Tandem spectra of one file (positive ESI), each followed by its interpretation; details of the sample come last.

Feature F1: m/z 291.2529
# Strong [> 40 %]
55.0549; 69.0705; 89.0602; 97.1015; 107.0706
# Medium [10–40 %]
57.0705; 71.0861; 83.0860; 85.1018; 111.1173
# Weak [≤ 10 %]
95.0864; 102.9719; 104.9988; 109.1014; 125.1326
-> C16H35O4+; most likely C16H34O4 as [M+H]+. No structure assigned. Elutes at 9.5 min.
Peaks:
125.1326 C9H17+
111.1173 C8H15+
109.1014 C8H13+
107.0706 C4H11O3+
97.1015 C7H13+
95.0864 C7H11+
85.1018 C6H13+
83.0860 C6H11+
71.0861 C5H11+
69.0705 C5H9+
57.0705 C4H9+
55.0549 C4H7+

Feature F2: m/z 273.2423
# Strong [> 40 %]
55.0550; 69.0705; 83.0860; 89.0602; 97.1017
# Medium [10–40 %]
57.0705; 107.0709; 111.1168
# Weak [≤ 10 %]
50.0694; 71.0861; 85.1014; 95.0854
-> C16H33O3+; most likely C16H32O3 as [M+H]+. No structure assigned. Class: Organooxygen compounds. Elutes at 9.6 min.
Peaks:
111.1168 C8H15+
107.0709 C4H11O3+
97.1017 C7H13+
95.0854 C7H11+
85.1014 C6H13+
83.0860 C6H11+
71.0861 C5H11+
69.0705 C5H9+
57.0705 C4H9+
55.0550 C4H7+

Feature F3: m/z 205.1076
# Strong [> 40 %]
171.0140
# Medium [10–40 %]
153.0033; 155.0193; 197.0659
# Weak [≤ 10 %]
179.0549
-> No annotation. Elutes at 9.7 min.

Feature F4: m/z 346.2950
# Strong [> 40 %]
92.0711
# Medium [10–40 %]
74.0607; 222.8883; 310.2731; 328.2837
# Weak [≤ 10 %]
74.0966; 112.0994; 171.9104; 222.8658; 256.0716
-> C19H40NO4+; most likely C19H39NO4 as [M+H]+. No structure assigned. Class: Fatty Acyls. Elutes at 9.7 min.
Peaks:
92.0711 C3H10NO2+
74.0966 C4H12N+
74.0607 C3H8NO+
Ranked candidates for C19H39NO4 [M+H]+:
CCCCCCCCCCCCCCC(O)C(=O)NC(CO)CO (in silico) 16%
something else 84%

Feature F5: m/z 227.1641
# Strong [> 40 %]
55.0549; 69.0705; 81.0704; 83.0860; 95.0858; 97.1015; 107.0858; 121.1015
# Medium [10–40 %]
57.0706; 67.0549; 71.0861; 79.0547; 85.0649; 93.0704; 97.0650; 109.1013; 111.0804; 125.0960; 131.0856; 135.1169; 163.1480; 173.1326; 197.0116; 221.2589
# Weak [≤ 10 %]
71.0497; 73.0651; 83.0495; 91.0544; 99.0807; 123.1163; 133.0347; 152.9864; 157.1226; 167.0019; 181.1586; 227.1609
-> Ion formula C13H23O3+; adduct and structure open. Elutes at 9.7 min.
Peaks:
181.1586 C12H21O+ loss of CH2O2
173.1326 C13H17+ loss of 3 H2O
163.1480 C12H19+ loss of CH2O2 + H2O
157.1226 C9H17O2+ loss of C4H6O
135.1169 C10H15+ loss of C3H8O3
131.0856 C10H11+ loss of C3H12O3
125.0960 C8H13O+
123.1163 C9H15+
121.1015 C9H13+
111.0804 C7H11O+
109.1013 C8H13+
107.0858 C8H11+
99.0807 C6H11O+
97.1015 C7H13+
97.0650 C6H9O+
95.0858 C7H11+
93.0704 C7H9+
91.0544 C7H7+
85.0649 C5H9O+
83.0860 C6H11+
83.0495 C5H7O+
81.0704 C6H9+
79.0547 C6H7+
73.0651 C4H9O+
71.0861 C5H11+
71.0497 C4H7O+
69.0705 C5H9+
67.0549 C5H7+
57.0706 C4H9+
55.0549 C4H7+

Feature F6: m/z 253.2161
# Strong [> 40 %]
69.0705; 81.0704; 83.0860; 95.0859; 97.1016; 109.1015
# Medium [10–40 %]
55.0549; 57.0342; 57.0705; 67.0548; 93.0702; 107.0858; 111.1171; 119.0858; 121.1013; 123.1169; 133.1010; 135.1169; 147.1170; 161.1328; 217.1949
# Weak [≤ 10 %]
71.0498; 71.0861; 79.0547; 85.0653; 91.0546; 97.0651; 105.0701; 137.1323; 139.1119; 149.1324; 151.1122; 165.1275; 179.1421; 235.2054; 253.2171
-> Ion formula C16H29O2+; adduct and structure open. Class: Fatty Acyls. Elutes at 9.8 min.
Peaks:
253.2171 C16H29O2+ precursor
235.2054 C16H27O+ loss of H2O
217.1949 C16H25+ loss of 2 H2O
165.1275 C11H17O+ loss of C5H12O
151.1122 C10H15O+
149.1324 C11H17+
139.1119 C9H15O+
137.1323 C10H17+
135.1169 C10H15+
133.1010 C10H13+
123.1169 C9H15+
121.1013 C9H13+
119.0858 C9H11+
111.1171 C8H15+
109.1015 C8H13+
107.0858 C8H11+
105.0701 C8H9+
97.1016 C7H13+
97.0651 C6H9O+
95.0859 C7H11+
93.0702 C7H9+
91.0546 C7H7+
85.0653 C5H9O+
83.0860 C6H11+
81.0704 C6H9+
79.0547 C6H7+
71.0861 C5H11+
71.0498 C4H7O+
69.0705 C5H9+
67.0548 C5H7+
57.0705 C4H9+
57.0342 C3H5O+
55.0549 C4H7+

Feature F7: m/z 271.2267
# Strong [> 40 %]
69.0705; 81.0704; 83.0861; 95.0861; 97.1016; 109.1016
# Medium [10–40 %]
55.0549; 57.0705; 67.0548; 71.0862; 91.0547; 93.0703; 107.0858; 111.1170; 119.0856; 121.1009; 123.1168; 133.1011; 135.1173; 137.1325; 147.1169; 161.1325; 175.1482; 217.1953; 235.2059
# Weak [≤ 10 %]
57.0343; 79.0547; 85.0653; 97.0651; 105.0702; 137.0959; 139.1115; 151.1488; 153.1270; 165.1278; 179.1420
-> Ion formula C16H31O3+; adduct and structure open. Class: Fatty Acyls. Elutes at 9.8 min.
Peaks:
235.2059 C16H27O+ loss of 2 H2O
217.1953 C16H25+ loss of 3 H2O
175.1482 C13H19+ loss of C3H12O3
153.1270 C10H17O+
151.1488 C11H19+
147.1169 C11H15+
139.1115 C9H15O+
137.1325 C10H17+
137.0959 C9H13O+
135.1173 C10H15+
133.1011 C10H13+
123.1168 C9H15+
121.1009 C9H13+
119.0856 C9H11+
111.1170 C8H15+
109.1016 C8H13+
107.0858 C8H11+
105.0702 C8H9+
97.1016 C7H13+
97.0651 C6H9O+
95.0861 C7H11+
93.0703 C7H9+
91.0547 C7H7+
85.0653 C5H9O+
83.0861 C6H11+
81.0704 C6H9+
79.0547 C6H7+
71.0862 C5H11+
69.0705 C5H9+
67.0548 C5H7+
57.0705 C4H9+
57.0343 C3H5O+
55.0549 C4H7+

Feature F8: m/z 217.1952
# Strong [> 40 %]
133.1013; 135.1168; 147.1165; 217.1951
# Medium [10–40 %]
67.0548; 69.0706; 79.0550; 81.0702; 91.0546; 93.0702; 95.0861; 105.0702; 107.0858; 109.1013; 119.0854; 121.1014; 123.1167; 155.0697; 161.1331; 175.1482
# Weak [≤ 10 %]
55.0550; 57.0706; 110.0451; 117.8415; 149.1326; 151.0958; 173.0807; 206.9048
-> Ion formula C16H25+; adduct and structure open. Elutes at 9.8 min.
Peaks:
217.1951 C16H25+ precursor
175.1482 C13H19+ loss of C3H6
161.1331 C12H17+ loss of C4H8
149.1326 C11H17+ loss of C5H8
147.1165 C11H15+ loss of C5H10
135.1168 C10H15+ loss of C6H10
133.1013 C10H13+ loss of C6H12
123.1167 C9H15+ loss of C7H10
121.1014 C9H13+ loss of C7H12
119.0854 C9H11+ loss of C7H14
109.1013 C8H13+
107.0858 C8H11+
105.0702 C8H9+
95.0861 C7H11+
93.0702 C7H9+
91.0546 C7H7+
81.0702 C6H9+
79.0550 C6H7+
69.0706 C5H9+
67.0548 C5H7+
57.0706 C4H9+
55.0550 C4H7+

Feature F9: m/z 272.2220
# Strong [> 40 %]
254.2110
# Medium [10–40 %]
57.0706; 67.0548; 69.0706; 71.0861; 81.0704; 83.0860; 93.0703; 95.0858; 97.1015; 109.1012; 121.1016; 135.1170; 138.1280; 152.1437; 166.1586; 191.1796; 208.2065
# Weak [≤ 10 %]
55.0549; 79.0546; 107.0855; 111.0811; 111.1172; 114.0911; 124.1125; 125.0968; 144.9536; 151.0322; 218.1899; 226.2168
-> C15H30NO3+; most likely C15H29NO3 as [M+H]+. No structure assigned. Elutes at 9.9 min.
Peaks:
254.2110 C15H28NO2+ loss of H2O
226.2168 C14H28NO+ loss of CH2O2
218.1899 C15H24N+ loss of 3 H2O
208.2065 C14H26N+ loss of CH2O2 + H2O
191.1796 C14H23+ loss of CH7NO3
166.1586 C11H20N+
152.1437 C10H18N+
138.1280 C9H16N+
135.1170 C10H15+
125.0968 C8H13O+
124.1125 C8H14N+
121.1016 C9H13+
114.0911 C6H12NO+
111.1172 C8H15+
111.0811 C7H11O+
109.1012 C8H13+
107.0855 C8H11+
97.1015 C7H13+
95.0858 C7H11+
93.0703 C7H9+
83.0860 C6H11+
81.0704 C6H9+
79.0546 C6H7+
71.0861 C5H11+
69.0706 C5H9+
67.0548 C5H7+
57.0706 C4H9+
55.0549 C4H7+
Ranked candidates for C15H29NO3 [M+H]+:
15-amino-15-oxopentadecanoic acid, NC(=O)CCCCCCCCCCCCCC(=O)O (in silico) 16%
something else 84%

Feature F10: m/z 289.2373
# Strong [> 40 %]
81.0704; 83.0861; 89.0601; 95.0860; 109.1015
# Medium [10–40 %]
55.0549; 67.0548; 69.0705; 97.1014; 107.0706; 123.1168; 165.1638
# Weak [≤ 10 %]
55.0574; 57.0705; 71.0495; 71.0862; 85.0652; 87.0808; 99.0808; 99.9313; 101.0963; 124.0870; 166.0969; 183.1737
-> Ion formula C16H33O4+; adduct and structure open. Elutes at 9.9 min.
Peaks:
183.1737 C12H23O+
123.1168 C9H15+
109.1015 C8H13+
107.0706 C4H11O3+
101.0963 C6H13O+
97.1014 C7H13+
95.0860 C7H11+
87.0808 C5H11O+
83.0861 C6H11+
81.0704 C6H9+
71.0495 C4H7O+
69.0705 C5H9+
67.0548 C5H7+
57.0705 C4H9+
55.0549 C4H7+

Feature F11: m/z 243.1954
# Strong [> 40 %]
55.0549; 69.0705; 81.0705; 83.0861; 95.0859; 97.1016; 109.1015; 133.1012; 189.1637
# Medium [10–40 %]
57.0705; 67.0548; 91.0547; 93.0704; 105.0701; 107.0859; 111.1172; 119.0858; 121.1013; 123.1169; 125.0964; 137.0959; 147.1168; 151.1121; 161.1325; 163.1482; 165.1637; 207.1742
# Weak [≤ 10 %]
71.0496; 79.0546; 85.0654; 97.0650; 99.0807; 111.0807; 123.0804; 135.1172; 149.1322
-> Ion formula C14H27O3+; adduct and structure open. Elutes at 9.9 min.
Peaks:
207.1742 C14H23O+ loss of 2 H2O
189.1637 C14H21+ loss of 3 H2O
165.1637 C12H21+ loss of C2H6O3
163.1482 C12H19+ loss of C2H8O3
161.1325 C12H17+ loss of C2H10O3
149.1322 C11H17+ loss of C3H10O3
147.1168 C11H15+ loss of C3H12O3
133.1012 C10H13+
125.0964 C8H13O+
123.1169 C9H15+
123.0804 C8H11O+
121.1013 C9H13+
119.0858 C9H11+
111.1172 C8H15+
111.0807 C7H11O+
109.1015 C8H13+
107.0859 C8H11+
105.0701 C8H9+
99.0807 C6H11O+
97.1016 C7H13+
97.0650 C6H9O+
95.0859 C7H11+
93.0704 C7H9+
91.0547 C7H7+
85.0654 C5H9O+
83.0861 C6H11+
81.0705 C6H9+
79.0546 C6H7+
71.0496 C4H7O+
69.0705 C5H9+
67.0548 C5H7+
57.0705 C4H9+
55.0549 C4H7+

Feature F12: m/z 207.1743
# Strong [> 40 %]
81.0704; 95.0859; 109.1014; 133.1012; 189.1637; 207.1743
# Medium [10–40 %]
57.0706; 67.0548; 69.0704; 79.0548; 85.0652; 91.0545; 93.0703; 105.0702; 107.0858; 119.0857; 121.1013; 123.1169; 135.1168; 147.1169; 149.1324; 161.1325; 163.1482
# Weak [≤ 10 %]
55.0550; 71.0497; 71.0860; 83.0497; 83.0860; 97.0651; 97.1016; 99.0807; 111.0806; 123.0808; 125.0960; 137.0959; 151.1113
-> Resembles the [M+H]+ spectrum of b-Caryophyllene oxide (C=C1CCC2OC2(C)CCC2C1CC2(C)C, m/z 221.1900); the precursor differs by -CH2. So [M+H]+ of C14H22O. Reads as one CH2 fewer (demethylated form or lower homolog). Possibly an in-source product of F11. Elutes at 10.0 min.
Peaks:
207.1743 C14H23O+ precursor
189.1637 C14H21+ loss of H2O
163.1482 C12H19+ loss of C2H4O
161.1325 C12H17+ loss of C2H6O
151.1113 C10H15O+ loss of C4H8
149.1324 C11H17+ loss of C3H6O
147.1169 C11H15+ loss of C3H8O
137.0959 C9H13O+ loss of C5H10
135.1168 C10H15+ loss of C4H8O
133.1012 C10H13+ loss of C4H10O
125.0960 C8H13O+ loss of C6H10
123.1169 C9H15+ loss of C5H8O
123.0808 C8H11O+ loss of C6H12
121.1013 C9H13+ loss of C5H10O
119.0857 C9H11+ loss of C5H12O
111.0806 C7H11O+ loss of C7H12
109.1014 C8H13+ loss of C6H10O
107.0858 C8H11+
105.0702 C8H9+
99.0807 C6H11O+
97.1016 C7H13+
97.0651 C6H9O+
95.0859 C7H11+
93.0703 C7H9+
91.0545 C7H7+
85.0652 C5H9O+
83.0860 C6H11+
83.0497 C5H7O+
81.0704 C6H9+
79.0548 C6H7+
71.0497 C4H7O+
69.0704 C5H9+
67.0548 C5H7+
57.0706 C4H9+
55.0550 C4H7+

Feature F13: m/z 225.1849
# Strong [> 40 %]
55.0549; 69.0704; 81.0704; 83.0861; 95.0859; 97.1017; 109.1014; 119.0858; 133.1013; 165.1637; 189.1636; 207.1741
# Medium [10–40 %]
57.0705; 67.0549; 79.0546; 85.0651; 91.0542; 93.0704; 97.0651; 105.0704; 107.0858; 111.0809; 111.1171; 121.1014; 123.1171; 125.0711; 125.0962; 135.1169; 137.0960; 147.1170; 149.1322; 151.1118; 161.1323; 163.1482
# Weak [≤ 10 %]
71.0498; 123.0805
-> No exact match. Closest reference: 16-hydroxypalmitic acid, O=C(O)CCCCCCCCCCCCCCCO ([M+H-H2O]+ 255.2319), shifted by -30.0470 (-C2H6). That gives C14H25O2+. The scaffold is a hypothesis. Elutes at 10.0 min.
Peaks:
207.1741 C14H23O+ loss of H2O
189.1636 C14H21+ loss of 2 H2O
165.1637 C12H21+ loss of C2H4O2
163.1482 C12H19+ loss of C2H6O2
151.1118 C10H15O+ loss of C4H10O
149.1322 C11H17+ loss of C3H8O2
147.1170 C11H15+ loss of C3H10O2
137.0960 C9H13O+ loss of C5H12O
135.1169 C10H15+ loss of C4H10O2
125.0962 C8H13O+
123.1171 C9H15+
123.0805 C8H11O+
121.1014 C9H13+
119.0858 C9H11+
111.1171 C8H15+
111.0809 C7H11O+
109.1014 C8H13+
107.0858 C8H11+
105.0704 C8H9+
97.1017 C7H13+
97.0651 C6H9O+
95.0859 C7H11+
93.0704 C7H9+
91.0542 C7H7+
85.0651 C5H9O+
83.0861 C6H11+
81.0704 C6H9+
79.0546 C6H7+
71.0498 C4H7O+
69.0704 C5H9+
67.0549 C5H7+
57.0705 C4H9+
55.0549 C4H7+

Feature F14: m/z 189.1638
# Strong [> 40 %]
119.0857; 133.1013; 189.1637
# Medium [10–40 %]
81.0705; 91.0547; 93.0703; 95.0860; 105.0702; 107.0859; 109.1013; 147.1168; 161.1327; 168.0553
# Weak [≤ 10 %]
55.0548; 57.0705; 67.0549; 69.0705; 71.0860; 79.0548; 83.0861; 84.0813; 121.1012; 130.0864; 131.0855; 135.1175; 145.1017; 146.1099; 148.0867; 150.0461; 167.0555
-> Ion formula C14H21+; adduct and structure open. Possibly an in-source product of F12. Elutes at 10.0 min.
Peaks:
189.1637 C14H21+ precursor
161.1327 C12H17+ loss of C2H4
147.1168 C11H15+ loss of C3H6
133.1013 C10H13+ loss of C4H8
131.0855 C10H11+ loss of C4H10
121.1012 C9H13+ loss of C5H8
119.0857 C9H11+ loss of C5H10
109.1013 C8H13+ loss of C6H8
107.0859 C8H11+ loss of C6H10
105.0702 C8H9+ loss of C6H12
95.0860 C7H11+ loss of C7H10
93.0703 C7H9+ loss of C7H12
91.0547 C7H7+ loss of C7H14
81.0705 C6H9+
79.0548 C6H7+
69.0705 C5H9+
67.0549 C5H7+
57.0705 C4H9+
55.0548 C4H7+

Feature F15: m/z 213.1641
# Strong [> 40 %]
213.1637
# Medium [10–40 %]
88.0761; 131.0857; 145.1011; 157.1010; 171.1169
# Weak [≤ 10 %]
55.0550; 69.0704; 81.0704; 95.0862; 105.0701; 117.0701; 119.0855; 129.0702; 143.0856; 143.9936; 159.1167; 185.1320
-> Ion formula C16H21+; adduct and structure open. Elutes at 10.2 min.
Peaks:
213.1637 C16H21+ precursor
185.1320 C14H17+ loss of C2H4
171.1169 C13H15+ loss of C3H6
159.1167 C12H15+ loss of C4H6
157.1010 C12H13+ loss of C4H8
145.1011 C11H13+ loss of C5H8
143.0856 C11H11+ loss of C5H10
131.0857 C10H11+ loss of C6H10
129.0702 C10H9+ loss of C6H12
119.0855 C9H11+ loss of C7H10
117.0701 C9H9+ loss of C7H12
105.0701 C8H9+
95.0862 C7H11+
81.0704 C6H9+
69.0704 C5H9+
55.0550 C4H7+

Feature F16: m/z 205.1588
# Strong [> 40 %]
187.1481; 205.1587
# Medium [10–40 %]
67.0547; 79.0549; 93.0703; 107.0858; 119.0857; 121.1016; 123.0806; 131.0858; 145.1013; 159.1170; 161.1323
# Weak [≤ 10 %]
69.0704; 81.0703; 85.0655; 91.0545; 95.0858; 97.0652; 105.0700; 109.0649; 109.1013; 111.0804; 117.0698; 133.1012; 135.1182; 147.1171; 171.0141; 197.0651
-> Ion formula C14H21O+; adduct and structure open. Elutes at 10.2 min.
Peaks:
205.1587 C14H21O+ precursor
187.1481 C14H19+ loss of H2O
161.1323 C12H17+ loss of C2H4O
159.1170 C12H15+ loss of C2H6O
147.1171 C11H15+ loss of C3H6O
145.1013 C11H13+ loss of C3H8O
133.1012 C10H13+ loss of C4H8O
131.0858 C10H11+ loss of C4H10O
123.0806 C8H11O+ loss of C6H10
121.1016 C9H13+ loss of C5H8O
119.0857 C9H11+ loss of C5H10O
109.1013 C8H13+ loss of C6H8O
109.0649 C7H9O+ loss of C7H12
107.0858 C8H11+ loss of C6H10O
105.0700 C8H9+
97.0652 C6H9O+
95.0858 C7H11+
93.0703 C7H9+
91.0545 C7H7+
81.0703 C6H9+
79.0549 C6H7+
69.0704 C5H9+
67.0547 C5H7+

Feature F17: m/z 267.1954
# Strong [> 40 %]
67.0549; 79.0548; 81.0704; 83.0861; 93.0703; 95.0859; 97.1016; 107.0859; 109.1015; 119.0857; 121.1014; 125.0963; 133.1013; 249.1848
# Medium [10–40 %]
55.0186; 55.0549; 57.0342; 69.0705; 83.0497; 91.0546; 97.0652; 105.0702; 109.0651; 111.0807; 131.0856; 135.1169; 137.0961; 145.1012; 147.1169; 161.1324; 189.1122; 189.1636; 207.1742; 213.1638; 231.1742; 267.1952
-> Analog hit: FA 18:2;O3 | [M+H-2H2O]+ | delta -26.0157 | -C2H2. That gives C16H27O3+. The formula is firmer than the structure. Elutes at 10.2 min.
Peaks:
267.1952 C16H27O3+ precursor
249.1848 C16H25O2+ loss of H2O
231.1742 C16H23O+ loss of 2 H2O
213.1638 C16H21+ loss of 3 H2O
161.1324 C12H17+
147.1169 C11H15+
145.1012 C11H13+
137.0961 C9H13O+
135.1169 C10H15+
133.1013 C10H13+
131.0856 C10H11+
125.0963 C8H13O+
121.1014 C9H13+
119.0857 C9H11+
111.0807 C7H11O+
109.1015 C8H13+
109.0651 C7H9O+
107.0859 C8H11+
105.0702 C8H9+
97.1016 C7H13+
97.0652 C6H9O+
95.0859 C7H11+
93.0703 C7H9+
91.0546 C7H7+
83.0861 C6H11+
83.0497 C5H7O+
81.0704 C6H9+
79.0548 C6H7+
69.0705 C5H9+
67.0549 C5H7+
55.0549 C4H7+
55.0186 C3H3O+

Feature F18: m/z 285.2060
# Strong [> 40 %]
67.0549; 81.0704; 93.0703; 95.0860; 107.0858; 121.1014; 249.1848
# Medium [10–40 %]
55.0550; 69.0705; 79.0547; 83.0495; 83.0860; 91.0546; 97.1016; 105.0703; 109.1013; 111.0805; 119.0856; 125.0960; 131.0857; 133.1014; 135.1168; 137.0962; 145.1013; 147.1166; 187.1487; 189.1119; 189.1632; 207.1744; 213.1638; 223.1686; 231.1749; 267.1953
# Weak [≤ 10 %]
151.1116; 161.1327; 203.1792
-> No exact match. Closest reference: FA 18:2;O3 ([M+H-H2O]+ 311.2217), shifted by -26.0157 (-C2H2). Ion formula C16H29O4+. The formula is firmer than the structure. Elutes at 10.2 min.
Peaks:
267.1953 C16H27O3+ loss of H2O
249.1848 C16H25O2+ loss of 2 H2O
231.1749 C16H23O+ loss of 3 H2O
213.1638 C16H21+ loss of H8O4
203.1792 C15H23+ loss of CH6O4
151.1116 C10H15O+
147.1166 C11H15+
145.1013 C11H13+
137.0962 C9H13O+
135.1168 C10H15+
133.1014 C10H13+
131.0857 C10H11+
125.0960 C8H13O+
121.1014 C9H13+
119.0856 C9H11+
111.0805 C7H11O+
109.1013 C8H13+
107.0858 C8H11+
105.0703 C8H9+
97.1016 C7H13+
95.0860 C7H11+
93.0703 C7H9+
91.0546 C7H7+
83.0860 C6H11+
83.0495 C5H7O+
81.0704 C6H9+
79.0547 C6H7+
69.0705 C5H9+
67.0549 C5H7+
55.0550 C4H7+

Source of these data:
Organism or sample type: Synechococcus elongatus
Mass spectrometer: Q Exactive HF
Preparation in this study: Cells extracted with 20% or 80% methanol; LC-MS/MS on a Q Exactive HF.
Extract: 20% methanol
Strain: PCC 7942
Genotype: wild type
Dataset: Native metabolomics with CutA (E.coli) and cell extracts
